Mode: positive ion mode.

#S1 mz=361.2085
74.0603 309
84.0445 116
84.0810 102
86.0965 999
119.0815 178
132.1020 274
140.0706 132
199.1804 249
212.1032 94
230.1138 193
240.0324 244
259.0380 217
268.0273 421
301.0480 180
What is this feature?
C15H29N4O6+; most likely C15H28N4O6 as [M+H]+. No structure assigned. Estimated probability 0.94. Retention time: 0.9 min.
Annotated peaks: 230.1138 C9H16N3O4+; 212.1032 C9H14N3O3+; 199.1804 C11H23N2O+; 140.0706 C7H10NO2+; 132.1020 C6H14NO2+; 119.0815 C4H11N2O2+; 86.0965 C5H12N+; 84.0810 C5H10N+; 84.0445 C4H6NO+; 74.0603 C3H8NO+

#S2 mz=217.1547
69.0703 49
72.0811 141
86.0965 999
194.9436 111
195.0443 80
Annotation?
C10H21N2O3+; most likely C10H20N2O3 as [M+H]+. No structure assigned. Estimated probability 0.94. Retention time: 1.0 min.
Annotated peaks: 86.0965 C5H12N+; 72.0811 C4H10N+; 69.0703 C5H9+

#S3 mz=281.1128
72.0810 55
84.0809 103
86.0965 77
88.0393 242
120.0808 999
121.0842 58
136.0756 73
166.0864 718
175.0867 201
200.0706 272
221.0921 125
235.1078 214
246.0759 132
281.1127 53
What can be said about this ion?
[M+H]+ of Asp-Phe (C13H16N2O5); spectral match. NC(CC(=O)O)C(=O)NC(Cc1ccccc1)C(=O)O. Retention time: 0.9 min.
Annotated peaks: 281.1127 precursor; 246.0759 C13H12NO4+ (loss of H2O + NH3); 235.1078 C12H15N2O3+ (loss of CH2O2); 221.0921 C11H13N2O3+ from *C(N)C(=O)NC(Cc1ccccc1)C(=O)O; 200.0706 C12H10NO2+ (loss of CH7NO3); 175.0867 C10H11N2O+; 166.0864 C9H12NO2+ from *NC(Cc1ccccc1)C(=O)O; 120.0808 C8H10N+ phenylalanine immonium; 88.0393 C3H6NO2+

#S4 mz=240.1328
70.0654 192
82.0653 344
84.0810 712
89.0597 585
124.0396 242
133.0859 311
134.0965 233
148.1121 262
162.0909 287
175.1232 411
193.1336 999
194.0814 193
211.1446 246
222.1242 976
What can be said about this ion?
Best formula C11H17N3O3 as [M+H]+; not identified further. Retention time: 0.9 min.
Annotated peaks: 222.1242 C11H16N3O2+ (loss of H2O); 194.0814 C10H12NO3+ (loss of CH6N2); 162.0909 C10H12NO+ (loss of CH6N2O2); 148.1121 C10H14N+ (loss of CH4N2O3); 134.0965 C9H12N+; 124.0396 C6H6NO2+; 84.0810 C5H10N+; 82.0653 C5H8N+; 70.0654 C4H8N+

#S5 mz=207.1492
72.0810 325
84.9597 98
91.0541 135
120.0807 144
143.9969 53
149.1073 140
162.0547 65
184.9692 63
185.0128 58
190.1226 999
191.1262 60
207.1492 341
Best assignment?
C12H19N2O+; most likely C12H18N2O as [M+H]+. No structure assigned. Estimated probability 0.98. Retention time: 1.0 min.
Chance of each structure for C12H18N2O [M+H]+: 22% N-(4-aminobutyl)-2-phenylacetamide, NCCCCNC(=O)Cc1ccccc1 (in silico); 78% other
Annotated peaks: 207.1492 precursor; 190.1226 C12H16NO+ (loss of NH3); 149.1073 C9H13N2+ (loss of C3H6O); 120.0807 C8H10N+ (loss of C4H9NO); 91.0541 C7H7+; 72.0810 C4H10N+

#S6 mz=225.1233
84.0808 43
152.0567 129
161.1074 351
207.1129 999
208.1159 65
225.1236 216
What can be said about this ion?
C11H17N2O3+; most likely C11H16N2O3 as [M+H]+. No structure assigned. Estimated probability 0.92. Retention time: 0.9 min.
Annotated peaks: 225.1236 precursor; 207.1129 C11H15N2O2+ (loss of H2O); 161.1074 C10H13N2+ (loss of CH2O2 + H2O); 84.0808 C5H10N+

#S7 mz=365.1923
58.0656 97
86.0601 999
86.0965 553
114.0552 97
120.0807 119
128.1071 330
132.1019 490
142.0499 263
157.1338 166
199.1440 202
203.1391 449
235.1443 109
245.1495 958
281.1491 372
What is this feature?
C15H29N2O8+; most likely C15H28N2O8 as [M+H]+. No structure assigned. Class: Carboxylic acids and derivatives. Estimated probability 0.94. Retention time: 1.0 min.
Annotated peaks: 281.1491 C14H21N2O4+ (loss of CH8O4); 245.1495 C11H21N2O4+; 235.1443 C13H19N2O2+; 203.1391 C9H19N2O3+; 199.1440 C10H19N2O2+; 157.1338 C8H17N2O+; 142.0499 C6H8NO3+; 132.1019 C6H14NO2+; 128.1071 C7H14NO+; 120.0807 C8H10N+; 114.0552 C5H8NO2+; 86.0965 C5H12N+; 86.0601 C4H8NO+; 58.0656 C3H8N+

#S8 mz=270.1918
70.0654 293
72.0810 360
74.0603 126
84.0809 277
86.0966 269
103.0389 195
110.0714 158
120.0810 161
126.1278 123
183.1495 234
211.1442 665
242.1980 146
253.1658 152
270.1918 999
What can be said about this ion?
C12H24N5O2+; most likely C12H23N5O2 as [M+H]+. No structure assigned. Estimated probability 0.91. Retention time: 0.9 min.
Chance of each structure for C12H23N5O2 [M+H]+: 19% cyclo(L-Leu-Arg), CC(C)CC1NC(=O)C(CCCNC(=N)N)NC1=O; 7% CCC(C)C1NC(=O)C(CCCNC(=N)N)NC1=O (in silico); 74% other
Annotated peaks: 270.1918 precursor; 253.1658 C12H21N4O2+ (loss of NH3); 242.1980 C11H24N5O+ (loss of CO); 211.1442 C11H19N2O2+ (loss of CH5N3); 183.1495 C10H19N2O+ (loss of C2H5N3O); 126.1278 C8H16N+; 120.0810 C8H10N+; 110.0714 C5H8N3+; 86.0966 C5H12N+; 84.0809 C5H10N+; 74.0603 C3H8NO+; 72.0810 C4H10N+; 70.0654 C4H8N+

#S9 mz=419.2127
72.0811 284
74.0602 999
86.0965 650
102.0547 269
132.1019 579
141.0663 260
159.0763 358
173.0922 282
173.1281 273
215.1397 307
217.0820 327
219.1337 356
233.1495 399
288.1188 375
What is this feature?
C17H31N4O8+; most likely C17H30N4O8 as [M+H]+. No structure assigned. Class: Polypeptides. Estimated probability 0.97. Retention time: 1.1 min.
Annotated peaks: 288.1188 C11H18N3O6+; 233.1495 C10H21N2O4+; 219.1337 C9H19N2O4+; 217.0820 C8H13N2O5+; 215.1397 C10H19N2O3+; 173.1281 C8H17N2O2+; 173.0922 C7H13N2O3+; 159.0763 C6H11N2O3+; 141.0663 C6H9N2O2+; 132.1019 C6H14NO2+; 102.0547 C4H8NO2+; 86.0965 C5H12N+; 74.0602 C3H8NO+; 72.0811 C4H10N+

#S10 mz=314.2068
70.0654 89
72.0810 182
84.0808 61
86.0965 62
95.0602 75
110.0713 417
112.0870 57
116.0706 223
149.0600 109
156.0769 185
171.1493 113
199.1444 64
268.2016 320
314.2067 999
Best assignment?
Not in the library, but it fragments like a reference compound (CCCCCCCCC(=O)NC(Cc1c[nH]cn1)C(=O)O) offset by +18.0106 = +H2O. Ion formula C15H28N3O4+. The link is tentative. Retention time: 1.0 min.
Annotated peaks: 314.2067 precursor; 268.2016 C14H26N3O2+ (loss of CH2O2); 156.0769 C6H10N3O2+; 116.0706 C5H10NO2+; 112.0870 C5H10N3+; 110.0713 C5H8N3+; 95.0602 C5H7N2+; 86.0965 C5H12N+; 84.0808 C5H10N+; 72.0810 C4H10N+; 70.0654 C4H8N+

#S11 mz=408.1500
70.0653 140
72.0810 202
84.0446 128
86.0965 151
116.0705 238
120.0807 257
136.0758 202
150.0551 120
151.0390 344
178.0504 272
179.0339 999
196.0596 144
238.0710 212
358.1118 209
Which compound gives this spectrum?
Ion formula C16H26NO11+; adduct and structure open. Class: Organooxygen compounds. Estimated probability 0.98. Retention time: 1.0 min.
Annotated peaks: 358.1118 C15H20NO9+ (loss of CH6O2); 196.0596 C9H10NO4+; 179.0339 C9H7O4+; 178.0504 C9H8NO3+; 151.0390 C8H7O3+; 150.0551 C8H8NO2+; 136.0758 C8H10NO+; 120.0807 C8H10N+; 116.0705 C5H10NO2+; 86.0965 C5H12N+; 84.0446 C4H6NO+; 72.0810 C4H10N+; 70.0653 C4H8N+

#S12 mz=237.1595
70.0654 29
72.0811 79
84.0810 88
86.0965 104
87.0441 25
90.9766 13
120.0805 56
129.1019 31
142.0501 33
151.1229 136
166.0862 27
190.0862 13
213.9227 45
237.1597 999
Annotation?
Ion formula C13H21N2O2+; adduct and structure open. Estimated probability 0.99. Retention time: 1.1 min.
Annotated peaks: 237.1597 precursor; 166.0862 C9H12NO2+ (loss of C4H9N); 151.1229 C9H15N2+ (loss of C4H6O2); 129.1019 C6H13N2O+; 120.0805 C8H10N+; 87.0441 C4H7O2+; 86.0965 C5H12N+; 84.0810 C5H10N+; 72.0811 C4H10N+; 70.0654 C4H8N+

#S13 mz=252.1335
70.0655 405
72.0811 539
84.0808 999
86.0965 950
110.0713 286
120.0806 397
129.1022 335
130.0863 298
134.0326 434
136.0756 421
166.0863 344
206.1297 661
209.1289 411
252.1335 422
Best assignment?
Tentative composition C12H18N3O3+. Estimated probability 0.65. Retention time: 0.9 min.
Chance of each structure for C12H17N3O3 [M+H]+: 13% CCCC=CC(=O)NC(Cc1cnc[nH]1)C(=O)O (in silico); 87% other
Annotated peaks: 252.1335 precursor; 209.1289 C11H17N2O2+ (loss of HNCO); 206.1297 C11H16N3O+ (loss of CH2O2); 166.0863 C9H12NO2+ (loss of C3H6N2O); 136.0756 C8H10NO+; 130.0863 C6H12NO2+; 129.1022 C6H13N2O+; 120.0806 C8H10N+; 110.0713 C5H8N3+; 86.0965 C5H12N+; 84.0808 C5H10N+; 72.0811 C4H10N+; 70.0655 C4H8N+

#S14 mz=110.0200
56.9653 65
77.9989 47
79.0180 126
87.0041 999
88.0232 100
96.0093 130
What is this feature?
Unassigned. Retention time: 0.9 min.

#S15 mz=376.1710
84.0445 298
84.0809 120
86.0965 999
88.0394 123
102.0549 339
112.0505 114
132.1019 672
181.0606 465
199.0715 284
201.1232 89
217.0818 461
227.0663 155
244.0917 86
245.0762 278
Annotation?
C15H26N3O8+; most likely C15H25N3O8 as [M+H]+. No structure assigned. Estimated probability 0.98. Retention time: 0.9 min.
Chance of each structure for C15H25N3O8 [M+H]+: 10% Asp-Glu-Leu, CC(C)CC(NC(=O)C(CCC(=O)O)NC(=O)C(N)CC(=O)O)C(=O)O; 7% Asp-Glu-Ile, CCC(C)C(NC(=O)C(CCC(=O)O)NC(=O)C(N)CC(=O)O)C(=O)O; 4% Glu-Asp-Ile, CCC(C)C(NC(=O)C(CC(=O)O)NC(=O)C(N)CCC(=O)O)C(=O)O; 79% other
Annotated peaks: 245.0762 C9H13N2O6+; 244.0917 C9H14N3O5+; 227.0663 C9H11N2O5+; 217.0818 C8H13N2O5+; 201.1232 C9H17N2O3+; 199.0715 C8H11N2O4+; 181.0606 C8H9N2O3+; 132.1019 C6H14NO2+; 112.0505 C4H6N3O+; 102.0549 C4H8NO2+; 88.0394 C3H6NO2+; 86.0965 C5H12N+; 84.0809 C5H10N+; 84.0445 C4H6NO+

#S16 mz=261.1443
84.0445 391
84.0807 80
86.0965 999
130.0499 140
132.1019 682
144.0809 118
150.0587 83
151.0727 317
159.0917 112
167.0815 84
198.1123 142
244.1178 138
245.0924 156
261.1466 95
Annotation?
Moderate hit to gamma-Glutamylleucine, CC(C)CC(NC(=O)CCC(N)C(=O)O)C(=O)O; C11H20N2O5 as [M+H]+. The formula is firmer than the structure. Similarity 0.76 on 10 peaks. Retention time: 1.0 min.
Annotated peaks: 261.1466 precursor; 244.1178 C11H18NO5+ (loss of NH3); 198.1123 C10H16NO3+ (loss of CH5NO2); 132.1019 C6H14NO2+; 130.0499 C5H8NO3+; 86.0965 C5H12N+; 84.0445 C4H6NO+

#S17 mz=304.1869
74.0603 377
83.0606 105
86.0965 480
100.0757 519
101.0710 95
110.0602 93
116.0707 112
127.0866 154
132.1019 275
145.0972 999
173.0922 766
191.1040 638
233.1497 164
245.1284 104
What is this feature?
C13H26N3O5+; most likely C13H25N3O5 as [M+H]+. No structure assigned. Estimated probability 0.97. Retention time: 0.9 min.
Chance of each structure for C13H25N3O5 [M+H]+: 10% Ala-Thr-Leu, CC(C)CC(NC(=O)C(NC(=O)C(C)N)C(C)O)C(=O)O; 6% Thr-Ala-Leu, CC(C)CC(NC(=O)C(C)NC(=O)C(N)C(C)O)C(=O)O; 4% Ala-Thr-Ile, CCC(C)C(NC(=O)C(NC(=O)C(C)N)C(C)O)C(=O)O; 80% other
Annotated peaks: 233.1497 C10H21N2O4+ (loss of C3H5NO); 173.0922 C7H13N2O3+; 145.0972 C6H13N2O2+; 132.1019 C6H14NO2+; 127.0866 C6H11N2O+; 116.0707 C5H10NO2+; 110.0602 C6H8NO+; 101.0710 C4H9N2O+; 100.0757 C5H10NO+; 86.0965 C5H12N+; 83.0606 C4H7N2+; 74.0603 C3H8NO+

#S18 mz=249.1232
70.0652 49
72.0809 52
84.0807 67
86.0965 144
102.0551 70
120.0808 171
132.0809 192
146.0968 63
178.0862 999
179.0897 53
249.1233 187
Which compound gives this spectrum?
C13H17N2O3+; most likely C13H16N2O3 as [M+H]+. No structure assigned. Estimated probability 0.74. Retention time: 1.0 min.
Annotated peaks: 249.1233 precursor; 178.0862 C10H12NO2+ (loss of C3H5NO); 146.0968 C10H12N+; 132.0809 C9H10N+; 120.0808 C8H10N+; 102.0551 C4H8NO2+; 86.0965 C5H12N+; 84.0807 C5H10N+; 72.0809 C4H10N+; 70.0652 C4H8N+

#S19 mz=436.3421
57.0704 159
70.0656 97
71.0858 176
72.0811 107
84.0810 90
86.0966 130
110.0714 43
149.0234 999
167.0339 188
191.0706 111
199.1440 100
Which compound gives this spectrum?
C26H46NO4+; most likely C26H42O4 as [M+NH4]+. No structure assigned. Class: Benzene and substituted derivatives. Estimated probability 0.96. Retention time: 1.0 min.
Annotated peaks: 191.0706 C11H11O3+; 167.0339 C8H7O4+; 149.0234 C8H5O3+; 71.0858 C5H11+; 57.0704 C4H9+

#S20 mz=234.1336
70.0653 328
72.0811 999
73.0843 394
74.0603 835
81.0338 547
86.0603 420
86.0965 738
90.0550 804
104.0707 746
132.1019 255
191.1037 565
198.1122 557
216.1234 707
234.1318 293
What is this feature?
C10H20NO5+; most likely C10H19NO5 as [M+H]+. No structure assigned. Estimated probability 0.94. Retention time: 1.1 min.
Annotated peaks: 234.1318 precursor; 216.1234 C10H18NO4+ (loss of H2O); 198.1122 C10H16NO3+ (loss of 2 H2O); 132.1019 C6H14NO2+; 104.0707 C4H10NO2+; 90.0550 C3H8NO2+; 86.0965 C5H12N+; 86.0603 C4H8NO+; 81.0338 C5H5O+; 74.0603 C3H8NO+; 72.0811 C4H10N+; 70.0653 C4H8N+

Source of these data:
Sample origin: Homo sapiens
MS platform: Q Exactive
Material: stool
Method: C18 RP UHPLC positive, Q Exactive
Treatment: stored in buffer
Study: Neurogerm Core buffer-stored samples.
Repository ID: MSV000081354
